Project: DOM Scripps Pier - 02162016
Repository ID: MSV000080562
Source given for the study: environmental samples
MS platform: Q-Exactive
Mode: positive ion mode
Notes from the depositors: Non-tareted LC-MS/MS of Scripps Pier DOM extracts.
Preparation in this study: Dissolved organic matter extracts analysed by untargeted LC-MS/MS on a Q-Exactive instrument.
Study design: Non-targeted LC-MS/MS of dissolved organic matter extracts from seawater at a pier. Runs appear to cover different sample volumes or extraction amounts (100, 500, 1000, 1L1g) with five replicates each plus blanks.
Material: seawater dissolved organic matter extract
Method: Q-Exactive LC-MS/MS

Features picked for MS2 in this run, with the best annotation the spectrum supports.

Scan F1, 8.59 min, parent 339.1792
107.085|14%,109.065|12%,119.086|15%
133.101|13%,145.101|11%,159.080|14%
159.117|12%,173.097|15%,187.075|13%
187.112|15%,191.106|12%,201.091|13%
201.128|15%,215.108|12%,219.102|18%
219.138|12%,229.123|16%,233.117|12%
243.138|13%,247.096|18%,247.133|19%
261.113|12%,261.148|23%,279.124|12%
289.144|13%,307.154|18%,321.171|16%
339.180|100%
Composition C18H27O6+; not identified further.
Peak assignments: m/z 107.085 C8H11+; m/z 109.065 C7H9O+; m/z 119.086 C9H11+; m/z 133.101 C10H13+; m/z 145.101 C11H13+; m/z 159.080 C11H11O+; m/z 159.117 C12H15+; m/z 173.097 C12H13O+; m/z 187.112 C13H15O+; m/z 191.106 C12H15O2+; m/z 201.128 C14H17O+; m/z 219.102 C13H15O3+; m/z 219.138 C14H19O2+; m/z 229.123 C15H17O2+; m/z 233.117 C14H17O3+; m/z 243.138 C16H19O2+ (C2H8O4 lost); m/z 247.133 C15H19O3+ (C3H8O3 lost); m/z 261.113 C15H17O4+ (C3H10O2 lost); m/z 261.148 C16H21O3+ (C2H6O3 lost); m/z 279.124 C15H19O5+ (C3H8O lost); m/z 289.144 C17H21O4+ (CH6O2 lost); m/z 307.154 C17H23O5+ (CH4O lost); m/z 321.171 C18H25O5+ (H2O lost); m/z 339.180 C18H27O6+ (precursor)

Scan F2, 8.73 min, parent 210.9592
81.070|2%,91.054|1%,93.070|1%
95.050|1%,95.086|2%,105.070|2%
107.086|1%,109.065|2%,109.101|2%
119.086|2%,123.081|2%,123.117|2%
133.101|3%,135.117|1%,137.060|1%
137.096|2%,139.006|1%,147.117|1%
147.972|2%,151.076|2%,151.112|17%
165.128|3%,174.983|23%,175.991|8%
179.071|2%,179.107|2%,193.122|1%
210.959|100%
Likely formula C6H5Cl3N2 ([M+H]+, ion C6H6Cl3N2+).
Peak assignments: m/z 147.972 C5H4Cl2N+ (CH2ClN lost); m/z 174.983 C6H5Cl2N2+ (HCl lost); m/z 175.991 C6H6Cl2N2+•; m/z 210.959 C6H6Cl3N2+ (precursor)

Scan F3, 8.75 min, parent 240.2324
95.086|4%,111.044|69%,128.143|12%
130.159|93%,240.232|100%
Composition C15H30NO+; not identified further.
Peak assignments: m/z 95.086 C7H11+; m/z 128.143 C8H18N+; m/z 130.159 C8H20N+; m/z 240.232 C15H30NO+ (precursor)

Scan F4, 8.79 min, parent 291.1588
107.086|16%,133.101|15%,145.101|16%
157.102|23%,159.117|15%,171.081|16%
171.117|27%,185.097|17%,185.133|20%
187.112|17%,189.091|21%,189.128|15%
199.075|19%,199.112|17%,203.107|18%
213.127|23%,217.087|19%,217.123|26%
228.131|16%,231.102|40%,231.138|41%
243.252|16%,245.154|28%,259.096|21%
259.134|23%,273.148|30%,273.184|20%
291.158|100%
Composition C17H23O4+; not identified further.
Peak assignments: m/z 107.086 C8H11+; m/z 133.101 C10H13+; m/z 145.101 C11H13+; m/z 157.102 C12H13+; m/z 159.117 C12H15+; m/z 171.081 C12H11O+; m/z 171.117 C13H15+; m/z 185.097 C13H13O+; m/z 185.133 C14H17+; m/z 187.112 C13H15O+; m/z 189.091 C12H13O2+; m/z 189.128 C13H17O+; m/z 199.112 C14H15O+ (C3H8O3 lost); m/z 203.107 C13H15O2+ (C4H8O2 lost); m/z 213.127 C15H17O+ (C2H6O3 lost); m/z 217.087 C13H13O3+ (C4H10O lost); m/z 217.123 C14H17O2+ (C3H6O2 lost); m/z 231.102 C14H15O3+ (C3H8O lost); m/z 231.138 C15H19O2+ (C2H4O2 lost); m/z 245.154 C16H21O2+ (CH2O2 lost); m/z 259.134 C16H19O3+ (CH4O lost); m/z 273.148 C17H21O3+ (H2O lost); m/z 291.158 C17H23O4+ (precursor)

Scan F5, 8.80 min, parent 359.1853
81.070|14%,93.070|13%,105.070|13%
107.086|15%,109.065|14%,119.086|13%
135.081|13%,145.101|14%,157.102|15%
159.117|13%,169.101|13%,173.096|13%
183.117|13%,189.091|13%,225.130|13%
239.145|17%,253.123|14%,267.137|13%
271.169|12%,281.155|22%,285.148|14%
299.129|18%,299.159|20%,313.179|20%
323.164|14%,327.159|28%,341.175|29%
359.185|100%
Composition C21H27O5+; not identified further.
Peak assignments: m/z 81.070 C6H9+; m/z 93.070 C7H9+; m/z 105.070 C8H9+; m/z 107.086 C8H11+; m/z 109.065 C7H9O+; m/z 119.086 C9H11+; m/z 135.081 C9H11O+; m/z 145.101 C11H13+; m/z 157.102 C12H13+; m/z 159.117 C12H15+; m/z 169.101 C13H13+; m/z 173.096 C12H13O+; m/z 183.117 C14H15+; m/z 189.091 C12H13O2+; m/z 253.123 C17H17O2+; m/z 267.137 C18H19O2+ (C3H8O3 lost); m/z 271.169 C18H23O2+ (C3H4O3 lost); m/z 281.155 C19H21O2+ (C2H6O3 lost); m/z 285.148 C18H21O3+ (C3H6O2 lost); m/z 313.179 C20H25O3+ (CH2O2 lost); m/z 323.164 C21H23O3+ (2 H2O lost); m/z 327.159 C20H23O4+ (CH4O lost); m/z 341.175 C21H25O4+ (H2O lost); m/z 359.185 C21H27O5+ (precursor)

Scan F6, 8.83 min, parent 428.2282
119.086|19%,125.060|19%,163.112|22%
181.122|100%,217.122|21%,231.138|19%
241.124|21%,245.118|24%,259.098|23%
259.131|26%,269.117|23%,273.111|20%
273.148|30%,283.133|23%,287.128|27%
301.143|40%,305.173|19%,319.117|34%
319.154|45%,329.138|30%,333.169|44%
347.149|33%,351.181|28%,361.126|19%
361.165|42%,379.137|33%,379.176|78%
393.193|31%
Likely formula C21H30O8 ([M+NH4]+, ion C21H34NO8+).
Peak assignments: m/z 119.086 C9H11+; m/z 125.060 C7H9O2+; m/z 163.112 C11H15O+; m/z 181.122 C11H17O2+; m/z 217.122 C14H17O2+; m/z 231.138 C15H19O2+; m/z 283.133 C18H19O3+; m/z 319.154 C18H23O5+; m/z 329.138 C19H21O5+ (C2H13NO3 lost); m/z 333.169 C19H25O5+ (C2H9NO3 lost); m/z 347.149 C19H23O6+ (C2H11NO2 lost); m/z 351.181 C19H27O6+ (C2H7NO2 lost); m/z 361.165 C20H25O6+ (CH9NO2 lost); m/z 379.176 C20H27O7+ (CH7NO lost)

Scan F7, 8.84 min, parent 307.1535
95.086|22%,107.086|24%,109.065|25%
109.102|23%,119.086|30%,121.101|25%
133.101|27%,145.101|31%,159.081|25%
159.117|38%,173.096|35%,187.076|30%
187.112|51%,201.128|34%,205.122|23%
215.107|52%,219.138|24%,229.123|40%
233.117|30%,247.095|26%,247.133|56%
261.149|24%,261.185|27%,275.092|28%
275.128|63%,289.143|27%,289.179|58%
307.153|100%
Composition C17H23O5+; not identified further.
Peak assignments: m/z 95.086 C7H11+; m/z 107.086 C8H11+; m/z 109.065 C7H9O+; m/z 109.102 C8H13+; m/z 119.086 C9H11+; m/z 121.101 C9H13+; m/z 133.101 C10H13+; m/z 145.101 C11H13+; m/z 159.081 C11H11O+; m/z 159.117 C12H15+; m/z 173.096 C12H13O+; m/z 187.076 C12H11O2+; m/z 187.112 C13H15O+; m/z 201.128 C14H17O+; m/z 205.122 C13H17O2+; m/z 215.107 C14H15O2+ (C3H8O3 lost); m/z 219.138 C14H19O2+ (C3H4O3 lost); m/z 229.123 C15H17O2+ (C2H6O3 lost); m/z 233.117 C14H17O3+ (C3H6O2 lost); m/z 247.133 C15H19O3+ (C2H4O2 lost); m/z 261.149 C16H21O3+ (CH2O2 lost); m/z 275.128 C16H19O4+ (CH4O lost); m/z 289.143 C17H21O4+ (H2O lost); m/z 307.153 C17H23O5+ (precursor)

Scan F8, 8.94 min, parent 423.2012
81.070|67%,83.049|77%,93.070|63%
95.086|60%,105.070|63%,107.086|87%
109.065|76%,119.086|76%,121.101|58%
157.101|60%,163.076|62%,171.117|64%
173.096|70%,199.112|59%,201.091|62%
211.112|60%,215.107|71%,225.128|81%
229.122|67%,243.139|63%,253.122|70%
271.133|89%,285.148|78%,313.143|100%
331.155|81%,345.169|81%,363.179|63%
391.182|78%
Likely formula C22H30O8 ([M+H]+, ion C22H31O8+).
Peak assignments: m/z 81.070 C6H9+; m/z 83.049 C5H7O+; m/z 93.070 C7H9+; m/z 95.086 C7H11+; m/z 105.070 C8H9+; m/z 107.086 C8H11+; m/z 109.065 C7H9O+; m/z 119.086 C9H11+; m/z 121.101 C9H13+; m/z 157.101 C12H13+; m/z 163.076 C10H11O2+; m/z 171.117 C13H15+; m/z 173.096 C12H13O+; m/z 199.112 C14H15O+; m/z 201.091 C13H13O2+; m/z 211.112 C15H15O+; m/z 215.107 C14H15O2+; m/z 225.128 C16H17O+; m/z 229.122 C15H17O2+; m/z 243.139 C16H19O2+; m/z 271.133 C17H19O3+; m/z 285.148 C18H21O3+; m/z 313.143 C19H21O4+; m/z 331.155 C19H23O5+ (C3H8O3 lost); m/z 345.169 C20H25O5+ (C2H6O3 lost)

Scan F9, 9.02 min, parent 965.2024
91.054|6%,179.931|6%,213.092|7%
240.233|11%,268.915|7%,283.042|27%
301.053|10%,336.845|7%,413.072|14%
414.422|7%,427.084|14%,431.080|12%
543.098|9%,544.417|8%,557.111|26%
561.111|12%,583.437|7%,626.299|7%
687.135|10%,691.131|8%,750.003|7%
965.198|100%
Unknown.

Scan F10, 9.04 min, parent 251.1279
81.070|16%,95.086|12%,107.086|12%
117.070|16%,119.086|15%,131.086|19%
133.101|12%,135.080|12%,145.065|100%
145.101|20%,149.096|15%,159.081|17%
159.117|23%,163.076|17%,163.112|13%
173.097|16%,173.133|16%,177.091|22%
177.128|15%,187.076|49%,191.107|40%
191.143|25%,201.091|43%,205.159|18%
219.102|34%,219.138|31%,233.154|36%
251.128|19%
Likely formula C14H18O4 ([M+H]+, ion C14H19O4+).
Peak assignments: m/z 81.070 C6H9+; m/z 95.086 C7H11+; m/z 107.086 C8H11+; m/z 117.070 C9H9+; m/z 119.086 C9H11+; m/z 131.086 C10H11+; m/z 133.101 C10H13+; m/z 135.080 C9H11O+; m/z 145.065 C10H9O+; m/z 145.101 C11H13+; m/z 149.096 C10H13O+; m/z 159.081 C11H11O+ (C3H8O3 lost); m/z 159.117 C12H15+ (C2H4O4 lost); m/z 163.076 C10H11O2+ (C4H8O2 lost); m/z 163.112 C11H15O+ (C3H4O3 lost); m/z 173.097 C12H13O+ (C2H6O3 lost); m/z 173.133 C13H17+ (CH2O4 lost); m/z 177.091 C11H13O2+ (C3H6O2 lost); m/z 177.128 C12H17O+ (C2H2O3 lost); m/z 187.076 C12H11O2+ (C2H8O2 lost); m/z 191.107 C12H15O2+ (C2H4O2 lost); m/z 201.091 C13H13O2+ (CH6O2 lost); m/z 219.102 C13H15O3+ (CH4O lost); m/z 251.128 C14H19O4+ (precursor)

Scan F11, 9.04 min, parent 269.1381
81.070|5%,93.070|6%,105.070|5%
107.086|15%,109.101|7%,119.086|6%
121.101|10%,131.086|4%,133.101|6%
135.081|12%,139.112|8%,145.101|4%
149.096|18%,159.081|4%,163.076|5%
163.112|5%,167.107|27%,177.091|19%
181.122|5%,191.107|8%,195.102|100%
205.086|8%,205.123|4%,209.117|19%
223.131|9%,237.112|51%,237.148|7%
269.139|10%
Likely formula C14H20O5 ([M+H]+, ion C14H21O5+).
Peak assignments: m/z 81.070 C6H9+; m/z 93.070 C7H9+; m/z 105.070 C8H9+; m/z 107.086 C8H11+; m/z 109.101 C8H13+; m/z 119.086 C9H11+; m/z 121.101 C9H13+; m/z 131.086 C10H11+; m/z 133.101 C10H13+; m/z 135.081 C9H11O+; m/z 139.112 C9H15O+; m/z 145.101 C11H13+; m/z 149.096 C10H13O+; m/z 159.081 C11H11O+; m/z 163.076 C10H11O2+; m/z 163.112 C11H15O+; m/z 167.107 C10H15O2+; m/z 177.091 C11H13O2+ (C3H8O3 lost); m/z 181.122 C11H17O2+ (C3H4O3 lost); m/z 191.107 C12H15O2+ (C2H6O3 lost); m/z 195.102 C11H15O3+ (C3H6O2 lost); m/z 205.086 C12H13O3+ (C2H8O2 lost); m/z 205.123 C13H17O2+ (CH2O2 + H2O lost); m/z 209.117 C12H17O3+ (C2H4O2 lost); m/z 237.112 C13H17O4+ (CH4O lost); m/z 269.139 C14H21O5+ (precursor)

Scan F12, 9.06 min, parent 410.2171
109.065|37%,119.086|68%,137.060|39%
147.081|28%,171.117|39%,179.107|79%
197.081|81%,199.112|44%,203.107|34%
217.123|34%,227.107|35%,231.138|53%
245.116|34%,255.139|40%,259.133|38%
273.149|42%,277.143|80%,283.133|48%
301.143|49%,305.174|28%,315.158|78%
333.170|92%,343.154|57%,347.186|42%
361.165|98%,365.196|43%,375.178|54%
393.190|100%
Likely formula C21H28O7 ([M+NH4]+, ion C21H32NO7+).
Peak assignments: m/z 109.065 C7H9O+; m/z 119.086 C9H11+; m/z 137.060 C8H9O2+; m/z 147.081 C10H11O+; m/z 171.117 C13H15+; m/z 179.107 C11H15O2+; m/z 197.081 C10H13O4+; m/z 199.112 C14H15O+; m/z 203.107 C13H15O2+; m/z 217.123 C14H17O2+; m/z 231.138 C15H19O2+; m/z 259.133 C16H19O3+; m/z 273.149 C17H21O3+; m/z 277.143 C16H21O4+; m/z 283.133 C18H19O3+; m/z 301.143 C18H21O4+; m/z 305.174 C18H25O4+; m/z 315.158 C19H23O4+ (C2H9NO3 lost); m/z 333.170 C19H25O5+ (C2H7NO2 lost); m/z 343.154 C20H23O5+ (CH9NO2 lost); m/z 347.186 C20H27O5+ (CH5NO2 lost); m/z 361.165 C20H25O6+ (CH7NO lost); m/z 365.196 C20H29O6+ (CH3NO lost); m/z 393.190 C21H29O7+ (NH3 lost)

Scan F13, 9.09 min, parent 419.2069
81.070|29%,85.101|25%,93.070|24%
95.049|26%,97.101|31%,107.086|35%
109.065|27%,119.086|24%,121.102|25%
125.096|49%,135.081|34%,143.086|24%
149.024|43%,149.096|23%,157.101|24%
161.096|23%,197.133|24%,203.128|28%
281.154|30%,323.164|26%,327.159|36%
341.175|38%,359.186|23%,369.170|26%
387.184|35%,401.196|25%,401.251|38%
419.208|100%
Composition C23H31O7+; not identified further.
Peak assignments: m/z 81.070 C6H9+; m/z 85.101 C6H13+; m/z 93.070 C7H9+; m/z 95.049 C6H7O+; m/z 97.101 C7H13+; m/z 107.086 C8H11+; m/z 109.065 C7H9O+; m/z 119.086 C9H11+; m/z 121.102 C9H13+; m/z 125.096 C8H13O+; m/z 135.081 C9H11O+; m/z 143.086 C11H11+; m/z 149.024 C8H5O3+; m/z 149.096 C10H13O+; m/z 157.101 C12H13+; m/z 161.096 C11H13O+; m/z 197.133 C15H17+; m/z 203.128 C10H19O4+; m/z 281.154 C19H21O2+; m/z 323.164 C21H23O3+ (C2H8O4 lost); m/z 327.159 C20H23O4+ (C3H8O3 lost); m/z 341.175 C21H25O4+ (C2H6O3 lost); m/z 359.186 C21H27O5+ (C2H4O2 lost); m/z 369.170 C22H25O5+ (CH6O2 lost); m/z 401.196 C23H29O6+ (H2O lost); m/z 419.208 C23H31O7+ (precursor)

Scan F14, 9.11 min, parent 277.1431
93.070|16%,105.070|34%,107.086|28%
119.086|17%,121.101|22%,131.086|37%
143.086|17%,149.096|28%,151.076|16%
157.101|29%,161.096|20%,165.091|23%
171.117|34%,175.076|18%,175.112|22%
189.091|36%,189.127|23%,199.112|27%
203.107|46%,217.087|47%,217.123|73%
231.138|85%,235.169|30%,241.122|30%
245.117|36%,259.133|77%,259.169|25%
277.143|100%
Composition C16H21O4+; not identified further.
Peak assignments: m/z 93.070 C7H9+; m/z 105.070 C8H9+; m/z 107.086 C8H11+; m/z 119.086 C9H11+; m/z 121.101 C9H13+; m/z 131.086 C10H11+; m/z 143.086 C11H11+; m/z 149.096 C10H13O+; m/z 151.076 C9H11O2+; m/z 157.101 C12H13+; m/z 161.096 C11H13O+; m/z 165.091 C10H13O2+; m/z 171.117 C13H15+; m/z 175.076 C11H11O2+; m/z 175.112 C12H15O+; m/z 189.091 C12H13O2+ (C4H8O2 lost); m/z 189.127 C13H17O+ (C3H4O3 lost); m/z 199.112 C14H15O+ (C2H6O3 lost); m/z 203.107 C13H15O2+ (C3H6O2 lost); m/z 217.087 C13H13O3+ (C3H8O lost); m/z 217.123 C14H17O2+ (C2H4O2 lost); m/z 231.138 C15H19O2+ (CH2O2 lost); m/z 241.122 C16H17O2+ (2 H2O lost); m/z 245.117 C15H17O3+ (CH4O lost); m/z 259.133 C16H19O3+ (H2O lost); m/z 277.143 C16H21O4+ (precursor)

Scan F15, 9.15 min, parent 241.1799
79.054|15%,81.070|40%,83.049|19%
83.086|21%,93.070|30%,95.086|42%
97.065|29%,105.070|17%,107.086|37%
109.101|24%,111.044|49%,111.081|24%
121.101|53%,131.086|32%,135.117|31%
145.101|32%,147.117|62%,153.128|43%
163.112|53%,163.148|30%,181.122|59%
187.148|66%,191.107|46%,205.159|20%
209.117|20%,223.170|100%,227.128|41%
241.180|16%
Likely formula C14H24O3 ([M+H]+, ion C14H25O3+).
Peak assignments: m/z 79.054 C6H7+; m/z 81.070 C6H9+; m/z 83.049 C5H7O+; m/z 83.086 C6H11+; m/z 93.070 C7H9+; m/z 95.086 C7H11+; m/z 97.065 C6H9O+; m/z 105.070 C8H9+; m/z 107.086 C8H11+; m/z 109.101 C8H13+; m/z 111.044 C6H7O2+; m/z 111.081 C7H11O+; m/z 121.101 C9H13+; m/z 131.086 C10H11+; m/z 135.117 C10H15+; m/z 145.101 C11H13+ (C3H12O3 lost); m/z 147.117 C11H15+ (C3H10O3 lost); m/z 153.128 C10H17O+ (C4H8O2 lost); m/z 163.112 C11H15O+ (C3H10O2 lost); m/z 163.148 C12H19+ (C2H6O3 lost); m/z 181.122 C11H17O2+ (C3H8O lost); m/z 187.148 C14H19+ (3 H2O lost); m/z 205.159 C14H21O+ (2 H2O lost); m/z 223.170 C14H23O2+ (H2O lost); m/z 241.180 C14H25O3+ (precursor)

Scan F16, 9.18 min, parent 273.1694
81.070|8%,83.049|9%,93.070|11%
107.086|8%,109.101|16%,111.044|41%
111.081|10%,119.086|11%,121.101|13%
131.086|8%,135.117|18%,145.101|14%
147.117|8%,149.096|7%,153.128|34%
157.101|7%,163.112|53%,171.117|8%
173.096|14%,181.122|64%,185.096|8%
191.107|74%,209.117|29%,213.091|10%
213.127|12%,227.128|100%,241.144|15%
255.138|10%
Likely formula C14H24O5 ([M+H]+, ion C14H25O5+).
Peak assignments: m/z 81.070 C6H9+; m/z 83.049 C5H7O+; m/z 93.070 C7H9+; m/z 107.086 C8H11+; m/z 109.101 C8H13+; m/z 111.044 C6H7O2+; m/z 111.081 C7H11O+; m/z 119.086 C9H11+; m/z 121.101 C9H13+; m/z 131.086 C10H11+; m/z 135.117 C10H15+; m/z 145.101 C11H13+; m/z 147.117 C11H15+; m/z 149.096 C10H13O+; m/z 153.128 C10H17O+; m/z 157.101 C12H13+; m/z 163.112 C11H15O+; m/z 171.117 C13H15+; m/z 173.096 C12H13O+; m/z 181.122 C11H17O2+ (C3H8O3 lost); m/z 185.096 C13H13O+ (CH12O4 lost); m/z 191.107 C12H15O2+ (C2H10O3 lost); m/z 209.117 C12H17O3+ (C2H8O2 lost); m/z 227.128 C12H19O4+ (C2H6O lost); m/z 241.144 C13H21O4+ (CH4O lost)

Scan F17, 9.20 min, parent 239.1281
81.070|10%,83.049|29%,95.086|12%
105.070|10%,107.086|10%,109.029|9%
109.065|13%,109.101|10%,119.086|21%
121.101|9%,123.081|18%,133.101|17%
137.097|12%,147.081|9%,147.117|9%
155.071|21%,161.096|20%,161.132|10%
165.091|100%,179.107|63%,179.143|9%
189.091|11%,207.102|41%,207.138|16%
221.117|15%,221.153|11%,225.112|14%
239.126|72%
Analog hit: Methyl jasmonate | CCC=CCC1C(=O)CCC1CC(=O)OC | [M+H]+ | delta +13.9793 | +O -H2. So [M+H]+ of C13H18O4. The scaffold is a hypothesis.
Peak assignments: m/z 81.070 C6H9+; m/z 83.049 C5H7O+; m/z 95.086 C7H11+; m/z 105.070 C8H9+; m/z 107.086 C8H11+; m/z 109.029 C6H5O2+; m/z 109.065 C7H9O+; m/z 109.101 C8H13+; m/z 119.086 C9H11+; m/z 121.101 C9H13+; m/z 123.081 C8H11O+; m/z 133.101 C10H13+; m/z 137.097 C9H13O+; m/z 147.081 C10H11O+ (C3H8O3 lost); m/z 147.117 C11H15+ (C2H4O4 lost); m/z 161.096 C11H13O+ (C2H6O3 lost); m/z 161.132 C12H17+ (CH2O4 lost); m/z 165.091 C10H13O2+ (C3H6O2 lost); m/z 179.107 C11H15O2+ (C2H4O2 lost); m/z 189.091 C12H13O2+ (CH6O2 lost); m/z 207.102 C12H15O3+ (CH4O lost); m/z 221.117 C13H17O3+ (H2O lost); m/z 239.126 C13H19O4+ (precursor)

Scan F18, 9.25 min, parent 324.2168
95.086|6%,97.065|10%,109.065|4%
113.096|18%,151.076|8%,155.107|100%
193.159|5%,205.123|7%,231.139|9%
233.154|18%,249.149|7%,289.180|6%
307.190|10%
Composition C18H30NO4+; not identified further.
Peak assignments: m/z 95.086 C7H11+; m/z 97.065 C6H9O+; m/z 109.065 C7H9O+; m/z 113.096 C7H13O+; m/z 151.076 C9H11O2+; m/z 155.107 C9H15O2+; m/z 193.159 C13H21O+; m/z 205.123 C13H17O2+; m/z 231.139 C15H19O2+ (C3H11NO2 lost); m/z 233.154 C15H21O2+ (C3H9NO2 lost); m/z 249.149 C15H21O3+ (C3H9NO lost); m/z 289.180 C18H25O3+ (H2O + NH3 lost); m/z 307.190 C18H27O4+ (NH3 lost)

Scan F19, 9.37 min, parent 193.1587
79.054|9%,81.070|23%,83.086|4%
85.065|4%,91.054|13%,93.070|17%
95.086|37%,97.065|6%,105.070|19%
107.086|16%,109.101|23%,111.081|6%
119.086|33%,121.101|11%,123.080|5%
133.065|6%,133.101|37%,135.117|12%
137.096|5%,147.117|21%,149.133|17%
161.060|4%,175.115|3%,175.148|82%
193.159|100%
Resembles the [M+H]+ spectrum of b-Caryophyllene oxide (C=C1CCC2OC2(C)CCC2C1CC2(C)C, m/z 221.1900); the precursor differs by -C2H4. Ion C13H21O+, neutral C13H20O. The formula is firmer than the structure.
Peak assignments: m/z 79.054 C6H7+; m/z 81.070 C6H9+; m/z 83.086 C6H11+; m/z 85.065 C5H9O+; m/z 91.054 C7H7+; m/z 93.070 C7H9+; m/z 95.086 C7H11+ (C6H10O lost); m/z 97.065 C6H9O+ (C7H12 lost); m/z 105.070 C8H9+ (C5H12O lost); m/z 107.086 C8H11+ (C5H10O lost); m/z 109.101 C8H13+ (C5H8O lost); m/z 111.081 C7H11O+ (C6H10 lost); m/z 119.086 C9H11+ (C4H10O lost); m/z 121.101 C9H13+ (C4H8O lost); m/z 123.080 C8H11O+ (C5H10 lost); m/z 133.101 C10H13+ (C3H8O lost); m/z 135.117 C10H15+ (C3H6O lost); m/z 137.096 C9H13O+ (C4H8 lost); m/z 147.117 C11H15+ (C2H6O lost); m/z 149.133 C11H17+ (C2H4O lost); m/z 175.148 C13H19+ (H2O lost); m/z 193.159 C13H21O+ (precursor)

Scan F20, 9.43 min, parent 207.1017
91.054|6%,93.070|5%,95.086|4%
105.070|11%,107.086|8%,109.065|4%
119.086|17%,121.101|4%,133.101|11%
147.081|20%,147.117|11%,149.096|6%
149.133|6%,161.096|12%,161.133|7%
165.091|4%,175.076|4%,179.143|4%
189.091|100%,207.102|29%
Composition C12H15O3+; not identified further.
Peak assignments: m/z 91.054 C7H7+; m/z 93.070 C7H9+; m/z 95.086 C7H11+; m/z 105.070 C8H9+; m/z 107.086 C8H11+; m/z 109.065 C7H9O+ (C5H6O2 lost); m/z 119.086 C9H11+ (C3H4O3 lost); m/z 121.101 C9H13+ (C3H2O3 lost); m/z 133.101 C10H13+ (C2H2O3 lost); m/z 147.081 C10H11O+ (C2H4O2 lost); m/z 149.096 C10H13O+ (C2H2O2 lost); m/z 161.096 C11H13O+ (CH2O2 lost); m/z 165.091 C10H13O2+ (C2H2O lost); m/z 175.076 C11H11O2+ (CH4O lost); m/z 189.091 C12H13O2+ (H2O lost); m/z 207.102 C12H15O3+ (precursor)

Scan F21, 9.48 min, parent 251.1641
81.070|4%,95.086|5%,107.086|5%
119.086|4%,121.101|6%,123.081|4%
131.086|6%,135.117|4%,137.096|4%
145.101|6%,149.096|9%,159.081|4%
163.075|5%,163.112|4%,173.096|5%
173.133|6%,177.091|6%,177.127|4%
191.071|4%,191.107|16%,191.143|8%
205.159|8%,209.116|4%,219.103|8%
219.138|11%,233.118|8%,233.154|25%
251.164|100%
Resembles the [M+H]+ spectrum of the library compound (CC(C(=O)O)=C1CCC2(C)CCC(=O)C(C)C2C1=O, m/z 265.1434); the precursor differs by +H2 -O. That gives C15H22O3 ([M+H]+). The link is tentative.
Peak assignments: m/z 81.070 C6H9+; m/z 95.086 C7H11+; m/z 107.086 C8H11+; m/z 119.086 C9H11+; m/z 121.101 C9H13+; m/z 123.081 C8H11O+; m/z 131.086 C10H11+; m/z 135.117 C10H15+; m/z 137.096 C9H13O+; m/z 145.101 C11H13+; m/z 149.096 C10H13O+; m/z 163.112 C11H15O+ (C4H8O2 lost); m/z 173.096 C12H13O+ (C3H10O2 lost); m/z 173.133 C13H17+ (C2H6O3 lost); m/z 177.091 C11H13O2+ (C4H10O lost); m/z 177.127 C12H17O+ (C3H6O2 lost); m/z 191.107 C12H15O2+ (C3H8O lost); m/z 191.143 C13H19O+ (C2H4O2 lost); m/z 205.159 C14H21O+ (CH2O2 lost); m/z 219.138 C14H19O2+ (CH4O lost); m/z 233.154 C15H21O2+ (H2O lost); m/z 251.164 C15H23O3+ (precursor)

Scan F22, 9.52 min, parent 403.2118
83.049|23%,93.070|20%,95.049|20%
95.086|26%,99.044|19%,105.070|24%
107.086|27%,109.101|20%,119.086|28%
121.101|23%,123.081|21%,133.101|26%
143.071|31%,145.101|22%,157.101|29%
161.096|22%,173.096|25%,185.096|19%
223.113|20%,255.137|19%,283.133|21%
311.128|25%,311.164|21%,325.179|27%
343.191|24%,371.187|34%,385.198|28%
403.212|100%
Composition C23H31O6+; not identified further.
Peak assignments: m/z 83.049 C5H7O+; m/z 93.070 C7H9+; m/z 95.049 C6H7O+; m/z 95.086 C7H11+; m/z 99.044 C5H7O2+; m/z 105.070 C8H9+; m/z 107.086 C8H11+; m/z 109.101 C8H13+; m/z 119.086 C9H11+; m/z 121.101 C9H13+; m/z 123.081 C8H11O+; m/z 133.101 C10H13+; m/z 143.071 C7H11O3+; m/z 145.101 C11H13+; m/z 157.101 C12H13+; m/z 161.096 C11H13O+; m/z 173.096 C12H13O+; m/z 185.096 C13H13O+; m/z 255.137 C17H19O2+; m/z 283.133 C18H19O3+; m/z 311.164 C20H23O3+ (C3H8O3 lost); m/z 325.179 C21H25O3+ (C2H6O3 lost); m/z 343.191 C21H27O4+ (C2H4O2 lost); m/z 371.187 C22H27O5+ (CH4O lost); m/z 403.212 C23H31O6+ (precursor)
